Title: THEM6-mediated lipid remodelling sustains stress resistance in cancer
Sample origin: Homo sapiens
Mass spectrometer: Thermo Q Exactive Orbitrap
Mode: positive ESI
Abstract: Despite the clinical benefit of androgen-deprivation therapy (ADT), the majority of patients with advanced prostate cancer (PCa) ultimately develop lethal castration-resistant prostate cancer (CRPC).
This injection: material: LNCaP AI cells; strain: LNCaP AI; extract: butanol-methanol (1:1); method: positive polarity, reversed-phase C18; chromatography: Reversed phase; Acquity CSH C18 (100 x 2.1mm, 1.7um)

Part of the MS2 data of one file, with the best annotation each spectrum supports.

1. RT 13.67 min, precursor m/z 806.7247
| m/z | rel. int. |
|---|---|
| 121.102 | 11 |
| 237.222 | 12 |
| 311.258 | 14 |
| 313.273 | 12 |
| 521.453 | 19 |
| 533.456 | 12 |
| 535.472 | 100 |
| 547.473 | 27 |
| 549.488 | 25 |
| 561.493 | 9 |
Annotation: Lipid: TG 47:2 (C50H92O6, [M+NH4]+).
Annotated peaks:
  121.102 C9H13+
  237.222 C16H29O+
  311.258 C19H35O3+
  313.273 C19H37O3+
  533.456 C34H61O4+
  535.472 C34H63O4+
  547.473 C35H63O4+
  549.488 C35H65O4+

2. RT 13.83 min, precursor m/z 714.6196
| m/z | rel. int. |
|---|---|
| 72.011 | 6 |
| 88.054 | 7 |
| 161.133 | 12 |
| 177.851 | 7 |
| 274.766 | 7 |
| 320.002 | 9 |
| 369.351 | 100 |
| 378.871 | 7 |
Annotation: CE 22:6, C49H76O2, [M+NH4]+; cholesteryl ester by its class-specific fragments.
Annotated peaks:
  161.133 C12H17+
  369.351 C27H45+

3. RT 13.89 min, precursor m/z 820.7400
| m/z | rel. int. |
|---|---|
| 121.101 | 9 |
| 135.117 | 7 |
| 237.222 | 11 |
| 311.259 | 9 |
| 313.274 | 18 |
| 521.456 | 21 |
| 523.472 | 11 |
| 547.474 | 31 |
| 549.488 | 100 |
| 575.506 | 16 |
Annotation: [M+NH4]+ of TG 48:2, C51H94O6 (rule-based lipid annotation). Sum composition; the individual chains are not resolved.
Annotated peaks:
  121.101 C9H13+
  135.117 C10H15+
  237.222 C16H29O+
  311.259 C19H35O3+
  313.274 C19H37O3+
  521.456 C33H61O4+
  523.472 C33H63O4+
  547.474 C35H63O4+
  549.488 C35H65O4+
  575.506 C37H67O4+

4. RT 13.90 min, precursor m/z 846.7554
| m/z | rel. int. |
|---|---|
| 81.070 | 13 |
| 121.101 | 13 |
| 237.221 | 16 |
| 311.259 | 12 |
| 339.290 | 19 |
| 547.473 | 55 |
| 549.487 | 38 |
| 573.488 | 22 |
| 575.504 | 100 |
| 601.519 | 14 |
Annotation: triacylglycerol; TG 50:3; C53H96O6; [M+NH4]+.
Annotated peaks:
  81.070 C6H9+
  121.101 C9H13+
  237.221 C16H29O+
  311.259 C19H35O3+
  339.290 C21H39O3+
  547.473 C35H63O4+
  549.487 C35H65O4+
  573.488 C37H65O4+
  575.504 C37H67O4+
  601.519 C39H69O4+

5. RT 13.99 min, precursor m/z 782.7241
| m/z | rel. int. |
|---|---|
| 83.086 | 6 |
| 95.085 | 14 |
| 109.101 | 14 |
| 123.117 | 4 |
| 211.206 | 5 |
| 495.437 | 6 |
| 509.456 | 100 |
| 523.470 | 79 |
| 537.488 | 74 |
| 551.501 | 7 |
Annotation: triacylglycerol; TG 45:0; C48H92O6; [M+NH4]+.
Annotated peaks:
  83.086 C6H11+
  95.085 C7H11+
  109.101 C8H13+
  123.117 C9H15+
  211.206 C14H27O+
  509.456 C32H61O4+
  523.470 C33H63O4+
  537.488 C34H65O4+

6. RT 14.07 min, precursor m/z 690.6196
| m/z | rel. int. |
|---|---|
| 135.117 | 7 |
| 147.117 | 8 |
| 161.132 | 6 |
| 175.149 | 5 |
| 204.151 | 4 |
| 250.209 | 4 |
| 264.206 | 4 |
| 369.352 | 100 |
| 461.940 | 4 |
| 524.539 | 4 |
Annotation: Fragments are those of a cholesteryl ester. Mass fits CE 20:4, C47H76O2, as [M+NH4]+. Double-bond position and branching are not determined.
Annotated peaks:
  135.117 C10H15+
  147.117 C11H15+
  161.132 C12H17+
  175.149 C13H19+
  369.352 C27H45+

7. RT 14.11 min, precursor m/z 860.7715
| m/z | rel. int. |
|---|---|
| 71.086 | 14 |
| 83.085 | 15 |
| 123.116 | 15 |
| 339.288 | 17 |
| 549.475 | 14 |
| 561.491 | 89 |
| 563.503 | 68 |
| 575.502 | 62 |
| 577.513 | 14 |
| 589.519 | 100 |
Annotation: triacylglycerol; TG 51:3; C54H98O6; [M+NH4]+.
Annotated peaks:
  71.086 C5H11+
  83.085 C6H11+
  123.116 C9H15+
  549.475 C34H63NO4+•
  563.503 C36H67O4+
  575.502 C37H67O4+
  589.519 C38H69O4+

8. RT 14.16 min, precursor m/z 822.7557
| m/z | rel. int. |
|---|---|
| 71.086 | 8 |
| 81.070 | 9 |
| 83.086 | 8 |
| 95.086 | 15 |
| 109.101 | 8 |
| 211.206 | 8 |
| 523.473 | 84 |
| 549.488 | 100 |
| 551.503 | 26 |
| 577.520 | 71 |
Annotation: Level 3: TG 48:1 | C51H96O6 | [M+NH4]+. Only the total of carbons and double bonds is known.
Annotated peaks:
  71.086 C5H11+
  81.070 C6H9+
  83.086 C6H11+
  95.086 C7H11+
  109.101 C8H13+
  211.206 C14H27O+
  523.473 C33H63O4+
  549.488 C35H65O4+
  551.503 C35H67O4+
  577.520 C37H69O4+

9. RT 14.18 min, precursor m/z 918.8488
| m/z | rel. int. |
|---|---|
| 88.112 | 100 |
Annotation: The ion is C58H112NO6+. Class: Glycerolipids.

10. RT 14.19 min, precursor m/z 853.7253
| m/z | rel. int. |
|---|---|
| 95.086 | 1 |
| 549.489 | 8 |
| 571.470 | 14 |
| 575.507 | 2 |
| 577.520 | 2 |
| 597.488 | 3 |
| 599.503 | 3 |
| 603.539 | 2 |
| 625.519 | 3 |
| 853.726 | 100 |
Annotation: Ion C53H98NaO6+, likely [M+Na]+ of C53H98O6; structure open. Class: Glycerolipids.
Annotated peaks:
  95.086 C7H11+
  549.489 C35H65O4+
  575.507 C37H67O4+
  597.488 C37H66NaO4+
  625.519 C39H70NaO4+
  853.726 precursor

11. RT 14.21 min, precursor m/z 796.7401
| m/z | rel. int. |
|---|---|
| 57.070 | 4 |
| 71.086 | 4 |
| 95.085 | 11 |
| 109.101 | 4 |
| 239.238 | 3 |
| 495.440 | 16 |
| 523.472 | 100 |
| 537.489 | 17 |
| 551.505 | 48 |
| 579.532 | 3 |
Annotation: [M+NH4]+ of TG 46:0, C49H94O6 (rule-based lipid annotation). Sum composition; the individual chains are not resolved.
Annotated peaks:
  57.070 C4H9+
  71.086 C5H11+
  95.085 C7H11+
  495.440 C31H59O4+
  523.472 C33H63O4+
  537.489 C34H65O4+
  551.505 C35H67O4+

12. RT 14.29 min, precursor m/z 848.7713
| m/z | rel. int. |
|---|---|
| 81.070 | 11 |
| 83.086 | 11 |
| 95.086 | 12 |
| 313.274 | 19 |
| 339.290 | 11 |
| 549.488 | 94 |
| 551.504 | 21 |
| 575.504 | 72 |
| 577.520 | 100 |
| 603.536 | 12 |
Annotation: triacylglycerol; TG 50:2; C53H98O6; [M+NH4]+.
Annotated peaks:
  81.070 C6H9+
  83.086 C6H11+
  95.086 C7H11+
  313.274 C19H37O3+
  339.290 C21H39O3+
  549.488 C35H65O4+
  551.504 C35H67O4+
  575.504 C37H67O4+
  577.520 C37H69O4+
  603.536 C39H71O4+

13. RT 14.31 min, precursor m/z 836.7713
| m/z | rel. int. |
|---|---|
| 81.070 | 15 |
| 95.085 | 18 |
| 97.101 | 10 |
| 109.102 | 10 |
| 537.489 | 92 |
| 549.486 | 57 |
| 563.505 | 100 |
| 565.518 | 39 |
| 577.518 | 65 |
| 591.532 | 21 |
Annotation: Level 3: TG 49:1 | C52H98O6 | [M+NH4]+. Only the total of carbons and double bonds is known.
Annotated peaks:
  81.070 C6H9+
  95.085 C7H11+
  97.101 C7H13+
  109.102 C8H13+
  537.489 C34H65O4+
  563.505 C36H67O4+
  565.518 C36H69O4+
  577.518 C37H69O4+

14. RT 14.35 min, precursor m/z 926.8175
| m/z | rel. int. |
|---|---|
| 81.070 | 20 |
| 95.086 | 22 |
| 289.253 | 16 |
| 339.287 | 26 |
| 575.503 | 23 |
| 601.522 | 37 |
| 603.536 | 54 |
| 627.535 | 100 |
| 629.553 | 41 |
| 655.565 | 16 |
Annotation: Level 3: TG 56:5 | C59H104O6 | [M+NH4]+. Sum composition; the individual chains are not resolved.
Annotated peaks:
  81.070 C6H9+
  95.086 C7H11+
  289.253 C20H33O+
  575.503 C37H67O4+
  601.522 C39H69O4+
  603.536 C39H71O4+
  627.535 C41H71O4+
  629.553 C41H73O4+
  655.565 C43H75O4+

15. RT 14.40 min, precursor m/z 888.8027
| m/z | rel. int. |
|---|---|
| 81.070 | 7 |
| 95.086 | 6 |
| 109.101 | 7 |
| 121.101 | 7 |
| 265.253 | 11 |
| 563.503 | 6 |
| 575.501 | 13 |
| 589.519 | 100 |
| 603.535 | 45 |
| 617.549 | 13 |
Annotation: [M+NH4]+ of TG 53:3, C56H102O6 (rule-based lipid annotation).
Annotated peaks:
  81.070 C6H9+
  95.086 C7H11+
  109.101 C8H13+
  121.101 C9H13+
  265.253 C18H33O+
  563.503 C36H67O4+
  589.519 C38H69O4+
  603.535 C39H71O4+
  617.549 C40H73O4+

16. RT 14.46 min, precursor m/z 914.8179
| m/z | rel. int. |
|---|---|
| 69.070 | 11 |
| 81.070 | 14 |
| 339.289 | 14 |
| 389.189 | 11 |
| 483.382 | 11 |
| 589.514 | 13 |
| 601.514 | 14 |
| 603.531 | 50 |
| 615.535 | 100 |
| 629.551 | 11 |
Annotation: triacylglycerol; TG 55:4; C58H104O6; [M+NH4]+. Sum composition; the individual chains are not resolved.
Annotated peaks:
  69.070 C5H9+
  81.070 C6H9+
  339.289 C21H39O3+
  483.382 C32H51O3+
  615.535 C40H71O4+
  629.551 C41H73O4+

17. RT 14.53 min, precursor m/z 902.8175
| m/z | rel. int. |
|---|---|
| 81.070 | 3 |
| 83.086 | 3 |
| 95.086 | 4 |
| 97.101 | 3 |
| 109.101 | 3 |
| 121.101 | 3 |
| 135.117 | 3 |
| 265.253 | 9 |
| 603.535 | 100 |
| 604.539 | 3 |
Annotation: triacylglycerol; TG 54:3; C57H104O6; [M+NH4]+.
Annotated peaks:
  95.086 C7H11+
  265.253 C18H33O+
  603.535 C39H71O4+

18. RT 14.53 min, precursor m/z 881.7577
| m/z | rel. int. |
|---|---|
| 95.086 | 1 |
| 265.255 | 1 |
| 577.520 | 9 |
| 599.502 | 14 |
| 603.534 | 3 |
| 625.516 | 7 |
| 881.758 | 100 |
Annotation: Ion C55H102NaO6+, likely [M+Na]+ of C55H102O6; structure open. Class: Glycerolipids.
Annotated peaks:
  95.086 C7H11+
  625.516 C39H70NaO4+
  881.758 precursor

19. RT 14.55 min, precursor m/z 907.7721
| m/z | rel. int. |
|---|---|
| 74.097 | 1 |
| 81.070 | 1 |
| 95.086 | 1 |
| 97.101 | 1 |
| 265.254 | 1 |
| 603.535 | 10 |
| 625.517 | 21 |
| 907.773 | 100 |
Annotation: Tentative composition C57H104NaO6+.
Annotated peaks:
  95.086 C7H11+
  265.254 C18H33O+
  907.773 precursor

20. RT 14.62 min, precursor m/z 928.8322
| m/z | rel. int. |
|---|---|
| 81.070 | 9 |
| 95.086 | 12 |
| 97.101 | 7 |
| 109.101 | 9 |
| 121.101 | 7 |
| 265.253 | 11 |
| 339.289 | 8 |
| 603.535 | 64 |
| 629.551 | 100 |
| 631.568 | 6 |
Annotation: triacylglycerol; TG 56:4; C59H106O6; [M+NH4]+.
Annotated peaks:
  81.070 C6H9+
  95.086 C7H11+
  97.101 C7H13+
  109.101 C8H13+
  121.101 C9H13+
  265.253 C18H33O+
  339.289 C21H39O3+
  603.535 C39H71O4+
  629.551 C41H73O4+
  631.568 C41H75O4+

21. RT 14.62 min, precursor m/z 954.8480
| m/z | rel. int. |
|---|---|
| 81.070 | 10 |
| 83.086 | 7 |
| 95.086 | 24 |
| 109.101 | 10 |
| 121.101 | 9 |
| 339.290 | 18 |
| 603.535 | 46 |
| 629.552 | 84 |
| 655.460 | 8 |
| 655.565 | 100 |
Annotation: [M+NH4]+ of TG 58:5, C61H108O6 (rule-based lipid annotation).
Annotated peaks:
  81.070 C6H9+
  83.086 C6H11+
  95.086 C7H11+
  109.101 C8H13+
  121.101 C9H13+
  339.290 C21H39O3+
  603.535 C39H71O4+
  629.552 C41H73O4+
  655.565 C43H75O4+

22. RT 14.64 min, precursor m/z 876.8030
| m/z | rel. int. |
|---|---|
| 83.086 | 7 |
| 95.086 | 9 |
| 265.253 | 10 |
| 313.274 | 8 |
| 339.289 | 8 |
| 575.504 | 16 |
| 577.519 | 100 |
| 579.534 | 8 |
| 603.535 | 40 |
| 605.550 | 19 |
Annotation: triacylglycerol; TG 52:2; C55H102O6; [M+NH4]+.
Annotated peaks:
  83.086 C6H11+
  95.086 C7H11+
  265.253 C18H33O+
  313.274 C19H37O3+
  339.289 C21H39O3+
  575.504 C37H67O4+
  577.519 C37H69O4+
  579.534 C37H71O4+
  603.535 C39H71O4+
  605.550 C39H73O4+

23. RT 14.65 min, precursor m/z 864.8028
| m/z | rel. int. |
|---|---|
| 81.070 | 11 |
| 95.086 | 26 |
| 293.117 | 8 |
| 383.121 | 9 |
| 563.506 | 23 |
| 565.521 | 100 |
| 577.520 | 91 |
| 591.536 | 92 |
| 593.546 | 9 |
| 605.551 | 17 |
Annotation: [M+NH4]+ of TG 51:1, C54H102O6 (rule-based lipid annotation). Only the total of carbons and double bonds is known.
Annotated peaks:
  81.070 C6H9+
  95.086 C7H11+
  563.506 C36H67O4+
  565.521 C36H69O4+
  577.520 C37H69O4+
  591.536 C38H71O4+
  605.551 C39H73O4+

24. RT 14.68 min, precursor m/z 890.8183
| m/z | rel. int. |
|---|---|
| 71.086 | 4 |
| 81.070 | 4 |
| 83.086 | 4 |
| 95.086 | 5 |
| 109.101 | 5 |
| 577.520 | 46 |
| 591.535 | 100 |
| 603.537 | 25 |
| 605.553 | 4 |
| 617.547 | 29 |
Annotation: triacylglycerol; TG 53:2; C56H104O6; [M+NH4]+.
Annotated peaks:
  71.086 C5H11+
  81.070 C6H9+
  83.086 C6H11+
  95.086 C7H11+
  109.101 C8H13+
  577.520 C37H69O4+
  591.535 C38H71O4+
  603.537 C39H71O4+
  605.553 C39H73O4+

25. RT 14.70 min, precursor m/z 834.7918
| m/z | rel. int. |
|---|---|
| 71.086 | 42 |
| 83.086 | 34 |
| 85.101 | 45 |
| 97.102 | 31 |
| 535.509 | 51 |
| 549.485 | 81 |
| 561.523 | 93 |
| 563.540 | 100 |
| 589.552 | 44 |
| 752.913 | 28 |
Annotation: Tentative composition C53H104NO5+.
Annotated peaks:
  71.086 C5H11+
  83.086 C6H11+
  85.101 C6H13+
  97.102 C7H13+
  535.509 C35H67O3+
  561.523 C37H69O3+
  563.540 C37H71O3+

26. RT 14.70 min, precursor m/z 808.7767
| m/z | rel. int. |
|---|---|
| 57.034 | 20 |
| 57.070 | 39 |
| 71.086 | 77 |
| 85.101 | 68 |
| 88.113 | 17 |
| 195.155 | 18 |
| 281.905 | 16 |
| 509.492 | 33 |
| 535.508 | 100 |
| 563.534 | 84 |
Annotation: Ion C51H102NO5+, likely [M+NH4]+ of C51H98O5; structure open. Class: Glycerolipids.
Annotated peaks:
  57.034 C3H5O+
  57.070 C4H9+
  71.086 C5H11+
  85.101 C6H13+
  509.492 C33H65O3+
  535.508 C35H67O3+

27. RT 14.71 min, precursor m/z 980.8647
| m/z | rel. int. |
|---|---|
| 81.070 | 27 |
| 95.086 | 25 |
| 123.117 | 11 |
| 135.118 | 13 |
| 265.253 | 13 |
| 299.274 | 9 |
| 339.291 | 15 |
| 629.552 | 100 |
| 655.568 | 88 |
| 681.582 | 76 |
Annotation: triacylglycerol; TG 60:6; C63H110O6; [M+NH4]+. Only the total of carbons and double bonds is known.
Annotated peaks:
  81.070 C6H9+
  95.086 C7H11+
  123.117 C9H15+
  135.118 C10H15+
  265.253 C18H33O+
  299.274 C22H35+
  339.291 C21H39O3+
  629.552 C41H73O4+
  655.568 C43H75O4+
  681.582 C45H77O4+

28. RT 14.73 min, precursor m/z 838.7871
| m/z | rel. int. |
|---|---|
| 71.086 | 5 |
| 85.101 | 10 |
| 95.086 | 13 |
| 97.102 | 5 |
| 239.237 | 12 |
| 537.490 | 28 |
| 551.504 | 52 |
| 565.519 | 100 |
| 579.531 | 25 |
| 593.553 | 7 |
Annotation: triacylglycerol; TG 49:0; C52H100O6; [M+NH4]+. Sum composition; the individual chains are not resolved.
Annotated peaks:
  71.086 C5H11+
  85.101 C6H13+
  95.086 C7H11+
  97.102 C7H13+
  239.237 C16H31O+
  537.490 C34H65O4+
  551.504 C35H67O4+
  565.519 C36H69O4+
  593.553 C38H73O4+

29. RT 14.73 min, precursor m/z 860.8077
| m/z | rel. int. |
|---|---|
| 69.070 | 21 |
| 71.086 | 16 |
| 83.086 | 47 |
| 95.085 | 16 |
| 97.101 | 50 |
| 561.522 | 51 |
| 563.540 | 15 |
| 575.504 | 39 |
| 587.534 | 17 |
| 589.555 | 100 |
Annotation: Ion C55H106NO5+, likely [M+NH4]+ of C55H102O5; structure open.
Annotated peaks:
  69.070 C5H9+
  71.086 C5H11+
  83.086 C6H11+
  95.085 C7H11+
  97.101 C7H13+
  561.522 C37H69O3+
  563.540 C37H71O3+
  575.504 C37H67O4+
  589.555 C39H73O3+

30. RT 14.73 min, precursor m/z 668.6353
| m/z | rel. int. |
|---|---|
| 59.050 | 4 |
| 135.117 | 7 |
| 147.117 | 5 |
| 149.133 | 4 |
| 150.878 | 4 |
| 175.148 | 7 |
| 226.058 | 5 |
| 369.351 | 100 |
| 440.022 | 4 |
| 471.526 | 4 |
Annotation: Level 3: CE 18:1 | C45H78O2 | [M+NH4]+.
Annotated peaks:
  59.050 C3H7O+
  135.117 C10H15+
  147.117 C11H15+
  149.133 C11H17+
  175.148 C13H19+
  369.351 C27H45+
